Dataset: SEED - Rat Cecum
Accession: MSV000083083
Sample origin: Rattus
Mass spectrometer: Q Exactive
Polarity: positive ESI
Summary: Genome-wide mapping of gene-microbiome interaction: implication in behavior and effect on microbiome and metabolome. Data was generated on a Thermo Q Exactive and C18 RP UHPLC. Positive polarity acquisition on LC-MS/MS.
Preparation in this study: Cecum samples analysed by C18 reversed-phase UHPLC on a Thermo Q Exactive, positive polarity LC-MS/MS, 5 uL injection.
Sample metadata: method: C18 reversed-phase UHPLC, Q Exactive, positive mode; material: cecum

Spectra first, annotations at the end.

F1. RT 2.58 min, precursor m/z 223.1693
[67.0545 [81](C5H7+)  69.0701 [29]  81.0700 [363](C6H9+)  83.0856 [21]  93.0699 [106](C7H9+)  95.0854 [1000](C7H11+)  96.0887 [35]  107.0854 [327](C8H11+)  109.1011 [355](C8H13+)  111.0804 [26]  119.0853 [27]  121.1011 [133](C9H13+)  123.1165 [236](C9H15+)  161.1323 [29]  163.1480 [323](C12H19+ (C2H4O2 lost))  164.1516 [21]  177.0430 [32]  177.1629 [66](C13H21+ (CH2O2 lost))  187.1481 [27]  205.1584 [86](C14H21O+ (H2O lost))  223.1687 [309](C14H23O2+ (precursor))]
F2. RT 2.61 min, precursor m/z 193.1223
[58.0656 [179]  81.0702 [30]  91.0541 [114](C7H7+)  94.0645 [24]  105.0698 [128](C8H9+ (C4H8O2 lost))  107.0492 [26]  111.9685 [23]  119.0853 [29]  131.0854 [50](C10H11+ (C2H6O2 lost))  133.1010 [1000](C10H13+ (C2H4O2 lost))  134.1042 [45]  135.0439 [547](C8H7O2+ (C4H10 lost))  135.0807 [34]  147.1170 [155](C11H15+ (CH2O2 lost))  151.1119 [25]  175.1116 [151](C12H15O+ (H2O lost))  193.1217 [324](C12H17O2+ (precursor))]
F3. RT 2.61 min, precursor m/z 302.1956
[53.9209 [27]  55.0546 [46](C4H7+)  83.0496 [57](C5H7O+)  84.0809 [45](C5H10N+)  100.0756 [151](C5H10NO+)  101.0597 [73](C5H9O2+)  112.0755 [537](C6H10NO+)  130.9331 [37]  140.0704 [417](C7H10NO2+)  149.0962 [52](C10H13O+)  184.1326 [157](C10H18NO2+)  213.9821 [35]  266.1746 [229](C15H24NO3+ (2 H2O lost))  271.7283 [36]  302.1953 [1000](C15H28NO5+ (precursor))]
F4. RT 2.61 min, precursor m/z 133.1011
[56.0677 [18]  72.9374 [31]  74.0236 [25]  78.9487 [21]  86.0965 [35]  91.0540 [246](C7H7+ (C3H6 lost))  92.8999 [33]  92.9496 [24]  105.0698 [790](C8H9+ (C2H4 lost))  106.0729 [38]  131.0853 [56]  133.1010 [1000](C10H13+ (precursor))]
F5. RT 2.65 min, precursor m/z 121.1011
[55.0546 [53](C4H7+ (C5H6 lost))  67.0545 [400](C5H7+ (C4H6 lost))  79.0543 [806](C6H7+ (C3H6 lost))  80.0576 [24]  91.0543 [55](C7H7+ (C2H6 lost))  93.0698 [912](C7H9+ (C2H4 lost))  94.0731 [38]  97.0075 [63]  105.0698 [30]  121.1010 [1000](C9H13+ (precursor))]
F6. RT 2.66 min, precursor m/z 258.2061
[70.0653 [31](C4H8N+)  81.0699 [19](C6H9+)  95.0854 [13]  222.1848 [92](C14H24NO+ (2 H2O lost))  240.1955 [430](C14H26NO2+ (H2O lost))  241.1979 [41]  258.2059 [1000](C14H28NO3+ (precursor))]
F7. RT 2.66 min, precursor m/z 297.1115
[123.0438 [827](C7H7O2+)  145.0646 [166](C10H9O+)  147.0431 [23]  149.0596 [381](C9H9O2+)  150.0628 [17]  159.0808 [25]  161.0597 [207](C10H9O2+)  187.0750 [426](C12H11O2+)  188.0790 [20]  209.0958 [52](C15H13O+ (C3H4O3 lost))  213.0909 [24]  223.1120 [23]  227.1059 [75](C15H15O2+ (C3H2O2 lost))  233.0946 [19]  237.0908 [60](C16H13O2+ (C2H4O2 lost))  251.0695 [17]  251.1063 [107](C17H15O2+ (CH2O2 lost))  255.1006 [98](C16H15O3+ (C2H2O lost))  261.0905 [43](C18H13O2+ (2 H2O lost))  279.1009 [797](C18H15O3+ (H2O lost))  280.1034 [56]  297.1112 [1000](C18H17O4+ (precursor))]
F8. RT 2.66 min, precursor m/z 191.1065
[67.0544 [138](C5H7+)  79.0542 [132](C6H7+)  91.0543 [144](C7H7+)  93.0697 [140](C7H9+ (C5H6O2 lost))  105.0697 [44](C8H9+ (C4H6O2 lost))  107.0489 [34]  107.0853 [134](C8H11+ (C4H4O2 lost))  117.0696 [95](C9H9+ (C3H6O2 lost))  119.0853 [165](C9H11+ (C3H4O2 lost))  121.1009 [81](C9H13+ (C3H2O2 lost))  129.0695 [97](C10H9+ (C2H6O2 lost))  131.0853 [921](C10H11+ (C2H4O2 lost))  133.0652 [39](C9H9O+ (C3H6O lost))  135.1165 [236](C10H15+ (C2O2 lost))  145.1010 [632](C11H13+ (CH2O2 lost))  146.1042 [41]  147.0803 [216](C10H11O+ (C2H4O lost))  149.0960 [525](C10H13O+ (C2H2O lost))  163.1115 [941](C11H15O+ (CO lost))  164.1147 [45]  173.0960 [245](C12H13O+ (H2O lost))  191.1062 [1000](C12H15O2+ (precursor))]
F9. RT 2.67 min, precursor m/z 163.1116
[67.0545 [53](C5H7+ (C6H8O lost))  79.0543 [154](C6H7+ (C5H8O lost))  81.0700 [51](C6H9+ (C5H6O lost))  91.0541 [58](C7H7+ (C4H8O lost))  93.0698 [228](C7H9+ (C4H6O lost))  97.0647 [21](C6H9O+ (C5H6 lost))  105.0697 [19](C8H9+ (C3H6O lost))  107.0854 [193](C8H11+ (C3H4O lost))  117.0696 [42](C9H9+ (C2H6O lost))  119.0854 [276](C9H11+ (C2H4O lost))  120.0891 [13]  121.0646 [16]  121.1010 [45](C9H13+ (C2H2O lost))  135.0808 [12]  135.1166 [399](C10H15+ (CO lost))  136.1203 [19]  139.9818 [22]  140.0297 [11]  145.1010 [128](C11H13+ (H2O lost))  163.1116 [1000](C11H15O+ (precursor))]
F10. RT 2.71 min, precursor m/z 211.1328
[51.9138 [51]  69.0701 [77](C5H9+ from *CC=CCC)  85.0715 [64]  105.0702 [98](C8H9+)  109.0649 [91](C7H9O+)  131.0855 [68](C10H11+ (C2H8O3 lost))  133.1009 [1000](C10H13+ (C2H6O3 lost))  143.9485 [65]  147.1165 [261](C11H15+ (CH2O2 + H2O lost))  151.1114 [580](C10H15O+ from *C1CCC(=O)C1CC=CCC)  155.0701 [91](C8H11O3+ from *CC1C(=O)CCC1CC(=O)O)  175.1114 [88](C12H15O+ (2 H2O lost))  193.1218 [290](C12H17O2+ (H2O lost))  194.1158 [70]  211.1316 [150](C12H19O3+ (precursor))]
F11. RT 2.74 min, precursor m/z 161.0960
[55.0184 [13]  55.0547 [13]  67.0545 [58](C5H7+ (C6H6O lost))  79.0543 [21](C6H7+ (C5H6O lost))  81.9018 [13]  83.9460 [11]  84.9599 [24]  91.0541 [490](C7H7+ (C4H6O lost))  95.0489 [18]  101.8674 [11]  105.0697 [320](C8H9+ (C3H4O lost))  106.0731 [17]  117.0697 [262](C9H9+ (C2H4O lost))  119.0854 [464](C9H11+ (C2H2O lost))  128.0617 [59](C10H8+•)  131.0854 [24](C10H11+ (CH2O lost))  133.0645 [57](C9H9O+ (C2H4 lost))  133.1010 [304](C10H13+ (CO lost))  137.9856 [11]  138.0340 [17]  143.0855 [124](C11H11+ (H2O lost))  161.0960 [1000](C11H13O+ (precursor))]
F12. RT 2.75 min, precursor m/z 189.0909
[63.0142 [37]  86.0962 [40]  91.0541 [169](C7H7+ (C5H6O2 lost))  105.0698 [73](C8H9+ (C4H4O2 lost))  117.0697 [48](C9H9+ (C3H4O2 lost))  128.0622 [73]  133.0647 [67](C9H9O+ (C3H4O lost))  133.1008 [162](C10H13+ (C2O2 lost))  143.0854 [414](C11H11+ (CH2O2 lost))  145.1016 [44](C11H13+ (CO2 lost))  147.0806 [78](C10H11O+ (C2H2O lost))  161.0959 [1000](C11H13O+ (CO lost))  162.0550 [314]  162.0997 [53]  189.0905 [848](C12H13O2+ (precursor))]
F13. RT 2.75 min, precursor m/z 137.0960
[67.0545 [74](C5H7+ (C4H6O lost))  68.8925 [9]  69.0341 [11](C4H5O+ (C5H8 lost))  78.9723 [11]  81.0698 [21](C6H9+ (C3H4O lost))  84.9352 [10]  91.0541 [162](C7H7+ (C2H6O lost))  92.0574 [16]  93.0698 [75](C7H9+ (C2H4O lost))  95.0491 [43](C6H7O+ (C3H6 lost))  95.0854 [27](C7H11+ (C2H2O lost))  96.0442 [74]  109.0645 [28](C7H9O+ (C2H4 lost))  109.1012 [27](C8H13+ (CO lost))  114.9706 [47]  119.0853 [173](C9H11+ (H2O lost))  120.0885 [14]  125.0005 [10]  137.0960 [1000](C9H13O+ (precursor))]
F14. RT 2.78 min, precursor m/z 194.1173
[55.0547 [49](C4H7+)  58.0655 [168](C3H8N+)  71.9520 [64]  83.0491 [13]  88.0054 [12]  94.0651 [186](C6H8N+)  97.1203 [12]  101.0598 [53](C5H9O2+ (C6H7N lost))  105.0706 [10]  107.0485 [14]  108.0811 [39](C7H10N+ (C4H6O2 lost))  112.9785 [12]  130.9886 [18]  133.1007 [56](C10H13+ (CH3NO2 lost))  135.0439 [507](C8H7O2+ (C3H9N lost))  136.0476 [17]  194.1173 [1000](C11H16NO2+ (precursor))]
F15. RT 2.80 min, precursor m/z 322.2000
[55.0546 [131](C4H7+)  70.0657 [30](C4H8N+)  80.1070 [23]  81.8782 [25]  83.0486 [24](C5H7O+)  101.0597 [176](C5H9O2+)  160.9596 [25]  176.1438 [41](C12H18N+)  187.0869 [28]  204.1382 [456](C13H18NO+)  222.1485 [273](C13H20NO2+)  316.3548 [35]  322.2007 [1000](C18H28NO4+ (precursor))]
F16. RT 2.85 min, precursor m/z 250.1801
[55.0547 [177](C4H7+)  59.0493 [43](C3H7O+)  83.0492 [56](C5H7O+)  97.1209 [40]  101.0596 [274](C5H9O2+)  150.1277 [726](C10H16N+)  207.1135 [47]  250.1800 [1000](C15H24NO2+ (precursor))]
F17. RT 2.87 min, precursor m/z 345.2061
[72.0807 [88]  74.0960 [75]  85.0647 [476](C5H9O+)  106.0176 [63]  199.1472 [85](C15H19+)  267.1744 [140](C19H23O+ (C2H6O3 lost))  309.1837 [131](C21H25O2+ (2 H2O lost))  327.1951 [294](C21H27O3+ (H2O lost))  345.2060 [1000](C21H29O4+ (precursor))]
F18. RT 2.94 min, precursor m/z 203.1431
[119.0855 [486](C9H11+ (C5H8O lost))  133.0649 [30]  138.0545 [20]  159.1168 [1000](C12H15+ (C2H4O lost))  160.1205 [101]  185.1324 [72](C14H17+ (H2O lost))  203.1427 [374](C14H19O+ (precursor))]
F19. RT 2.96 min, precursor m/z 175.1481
[56.9652 [64]  66.0895 [28]  70.0655 [45]  116.8750 [40]  119.0855 [1000](C9H11+ (C4H8 lost))  125.0026 [39]  133.1015 [69](C10H13+ (C3H6 lost))  175.1480 [205](C13H19+ (precursor))]
F20. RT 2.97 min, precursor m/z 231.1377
[53.0546 [50]  56.9975 [43](C2HO2+)  90.0125 [50]  119.0850 [50](C9H11+)  133.1024 [49]  143.0849 [66](C11H11+ (C4H8O2 lost))  161.1320 [226](C12H17+ (C3H2O2 lost))  171.1171 [80](C13H15+ (C2H4O2 lost))  189.1271 [1000](C13H17O+ (C2H2O lost))  203.1430 [124](C14H19O+ (CO lost))  231.1375 [703](C15H19O2+ (precursor))]
F21. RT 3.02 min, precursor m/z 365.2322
[81.0700 [129](C6H9+)  107.0855 [126](C8H11+)  131.0854 [98](C10H11+)  133.1011 [81](C10H13+)  135.1162 [95](C10H15+)  143.0856 [87](C11H11+)  145.1011 [89](C11H13+)  157.1014 [109](C12H13+)  159.1171 [105](C12H15+)  169.1016 [112](C13H13+)  183.1166 [75](C14H15+)  239.1794 [169](C18H23+)  251.1790 [131](C19H23+)  257.1895 [115]  265.1950 [123](C20H25+)  283.2051 [108](C20H27O+ (CH6O4 lost))  293.1889 [152](C21H25O+ (H8O4 lost))  311.1997 [1000](C21H27O2+ (3 H2O lost))  312.2041 [113]  329.2100 [245](C21H29O3+ (2 H2O lost))  347.2213 [290](C21H31O4+ (H2O lost))  365.2323 [350](C21H33O5+ (precursor))]
F22. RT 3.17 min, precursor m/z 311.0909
[107.0491 [45](C7H7O+)  135.8720 [22]  210.0687 [33]  211.0750 [52](C14H11O2+)  219.0799 [29]  221.0968 [41](C16H13O+ (C2H2O4 lost))  237.0926 [42]  247.0748 [1000](C17H11O2+ (CH2O2 + H2O lost))  247.0989 [41]  248.0798 [107]  249.0921 [46]  265.0853 [184](C17H13O3+ (CH2O2 lost))  293.0823 [32]  311.0905 [854](C18H15O5+ (precursor))]
F23. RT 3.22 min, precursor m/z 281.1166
[107.0490 [1000](C7H7O+)  133.0647 [248](C9H9O+)  145.0648 [162](C10H9O+)  159.0794 [41](C11H11O+)  161.0593 [216](C10H9O2+)  187.0756 [265](C12H11O2+ (C6H6O lost))  188.0590 [29]  210.9185 [30]  239.1077 [68]  263.1060 [437](C18H15O2+ (H2O lost))  263.9277 [42]  281.1162 [946](C18H17O3+ (precursor))]
F24. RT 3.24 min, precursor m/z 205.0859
[135.8852 [20]  145.0646 [1000](C10H9O+ (C2H4O2 lost))  146.0677 [39]  159.0800 [194](C11H11O+ (CH2O2 lost))  187.0752 [185](C12H11O2+ (H2O lost))  205.0856 [257](C12H13O3+ (precursor))]
F25. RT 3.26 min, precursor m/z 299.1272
[53.9555 [51]  79.0439 [63]  94.1216 [55]  107.0489 [997](C7H7O+)  133.0646 [378](C9H9O+)  145.0645 [233](C10H9O+)  154.0992 [56]  161.0600 [274](C10H9O2+)  178.0123 [62]  179.0703 [76](C10H11O3+)  187.0752 [312](C12H11O2+)  225.0914 [110]  226.8661 [61]  239.1074 [86](C16H15O2+ (C2H4O2 lost))  253.0856 [282]  257.0806 [92]  263.1058 [1000](C18H15O2+ (2 H2O lost))  271.0955 [87]  281.1166 [882](C18H17O3+ (H2O lost))  299.1255 [132](C18H19O4+ (precursor))]

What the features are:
F1 (223.1693): Composition C14H23O2+; not identified further.
F2 (193.1223): Composition C12H17O2+; not identified further.
F3 (302.1956): C15H28NO5+; most likely C15H27NO5 as [M+H]+. No structure assigned.
F4 (133.1011): Composition C10H13+; not identified further.
F5 (121.1011): Composition C9H13+; not identified further.
F6 (258.2061): C14H28NO3+; most likely C14H27NO3 as [M+H]+. No structure assigned.
Candidates for C14H27NO3 [M+H]+, with the chance of each: 21% CC1NC(CCCCCCCC(=O)O)CCC1O; 79% other
F7 (297.1115): Composition C18H17O4+; not identified further.
F8 (191.1065): Composition C12H15O2+; not identified further.
F9 (163.1116): Composition C11H15O+; not identified further.
F10 (211.1328): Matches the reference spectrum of Jasmonic acid. Formula C12H18O3, ion [M+H]+, structure CCC=CCC1C(=O)CCC1CC(=O)O. A positional isomer or stereoisomer could give the same spectrum. Compound class: Lipids and lipid-like molecules / Fatty Acyls.
F11 (161.0960): Composition C11H13O+; not identified further.
F12 (189.0909): Composition C12H13O2+; not identified further.
Candidates for C12H14O3 [M+H-H2O]+, with the chance of each: 7% 7-(5-oxocyclopenten-1-yl)hept-5-ynoic acid, O=C(O)CCCC#CCC1=CCCC1=O; 3% 9-butylidene-8,10-dioxatricyclo[4.3.1.01,6]dec-4-en-7-one, CCCC=C1OC(=O)C23C=CCCC12O3; 90% other
F13 (137.0960): Composition C9H13O+; not identified further.
F14 (194.1173): Composition C11H16NO2+; not identified further.
Candidates for C11H16NO2 [M]+, with the chance of each: 18% (4-carboxyphenyl)methyl-trimethylazanium, C[N+](C)(C)Cc1ccc(C(=O)O)cc1; 4% (3-carboxyphenyl)methyl-trimethylazanium, C[N+](C)(C)Cc1cccc(C(=O)O)c1; 78% other
F15 (322.2000): Composition C18H28NO4+; not identified further.
F16 (250.1801): Composition C15H24NO2+; not identified further.
F17 (345.2061): Composition C21H29O4+; not identified further. Class: Steroids and steroid derivatives.
Candidates, with the chance of each: 24% CC(=O)C1CCC2C3CCC45OC4C(=O)CCC5(C)C3C(=O)CC12C as [M+H]+; 15% CC(=O)C1CCC2C3CC4OCC5(C4=CC(=O)CC5O)C3CCC12C as [M+H]+; 12% CC(=O)C1CCC2C3CCC4=CC(=O)CC(O)C4(C)C3C(=O)CC12C as [M+H]+; 6% CC(=O)C1CCC2C3CC(=O)C4=CC(=O)CC(O)C4(C)C3CCC12C as [M+H]+; 5% Hydrocortisone, CC12CCC(=O)C=C1CCC1C2C(O)CC2(C)C1CCC2(O)C(=O)CO as [M+H-H2O]+; 38% other
F18 (203.1431): Composition C14H19O+; not identified further. Possibly formed in the source.
F19 (175.1481): Composition C13H19+; not identified further.
F20 (231.1377): Composition C15H19O2+; not identified further.
F21 (365.2322): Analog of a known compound (CC(CCC(=O)O)C1CCC2C3C(=O)C(O)C4CC(O)CCC4(C)C3CCC12C); mass difference -42.0470, -C3H6. That gives C21H32O5 ([M+H]+). The link is tentative.
F22 (311.0909): C18H15O5+; most likely C18H14O5 as [M+H]+. No structure assigned.
F23 (281.1166): Composition C18H17O3+; not identified further.
F24 (205.0859): Composition C12H13O3+; not identified further.
F25 (299.1272): Formula C18H18O4, ion [M+H]+. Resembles Enterolactone (O=C1OCC(Cc2cccc(O)c2)C1Cc1cccc(O)c1) but not peak for peak; possibly an isomer. Compound class: Lignans, neolignans and related compounds / Furanoid lignans.
